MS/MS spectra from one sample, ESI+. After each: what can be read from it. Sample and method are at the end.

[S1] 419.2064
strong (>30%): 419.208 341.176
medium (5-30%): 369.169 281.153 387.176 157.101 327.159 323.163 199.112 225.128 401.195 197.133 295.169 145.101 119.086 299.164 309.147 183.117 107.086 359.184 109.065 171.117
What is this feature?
The ion is C23H31O7+. (p = 1.00). tR 9.4 min.
Peaks: 107.086 = C8H11+; 109.065 = C7H9O+; 119.086 = C9H11+; 145.101 = C11H13+; 157.101 = C12H13+; 171.117 = C13H15+; 183.117 = C14H15+; 197.133 = C15H17+; 199.112 = C14H15O+; 225.128 = C16H17O+; 281.153 = C19H21O2+; 295.169 = C20H23O2+; 299.164 = C19H23O3+; 309.147 = C20H21O3+; 323.163 = C21H23O3+ loss of C2H8O4; 327.159 = C20H23O4+ loss of C3H8O3; 341.176 = C21H25O4+ loss of C2H6O3; 359.184 = C21H27O5+ loss of C2H4O2; 369.169 = C22H25O5+ loss of CH6O2; 401.195 = C23H29O6+ loss of H2O; 419.208 = C23H31O7+ precursor

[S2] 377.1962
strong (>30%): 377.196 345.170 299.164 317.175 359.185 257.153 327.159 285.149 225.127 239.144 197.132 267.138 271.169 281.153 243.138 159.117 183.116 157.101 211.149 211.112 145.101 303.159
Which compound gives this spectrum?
The ion is C21H29O6+. (p = 1.00). tR 9.4 min.
Peaks: 145.101 = C11H13+; 157.101 = C12H13+; 159.117 = C12H15+; 183.116 = C14H15+; 197.132 = C15H17+; 211.112 = C15H15O+; 211.149 = C16H19+; 225.127 = C16H17O+; 239.144 = C17H19O+; 243.138 = C16H19O2+; 257.153 = C17H21O2+; 267.138 = C18H19O2+; 271.169 = C18H23O2+; 281.153 = C19H21O2+ loss of C2H8O4; 285.149 = C18H21O3+ loss of C3H8O3; 299.164 = C19H23O3+ loss of C2H6O3; 303.159 = C18H23O4+ loss of C3H6O2; 317.175 = C19H25O4+ loss of C2H4O2; 327.159 = C20H23O4+ loss of CH6O2; 345.170 = C20H25O5+ loss of CH4O; 359.185 = C21H27O5+ loss of H2O; 377.196 = C21H29O6+ precursor

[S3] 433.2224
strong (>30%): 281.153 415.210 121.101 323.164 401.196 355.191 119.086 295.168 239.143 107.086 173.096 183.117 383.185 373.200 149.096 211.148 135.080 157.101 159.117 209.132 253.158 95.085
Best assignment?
Unassigned. tR 9.4 min.

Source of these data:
Source given for the study: environmental samples
Mass spectrometer: Q Exactive
Material: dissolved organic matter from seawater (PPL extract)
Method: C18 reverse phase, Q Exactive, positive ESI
Extract: solid phase extraction (PPL), methanol
Title: Lab ETNP 2017 and 2018
Tags: DOM, marine metabolomes
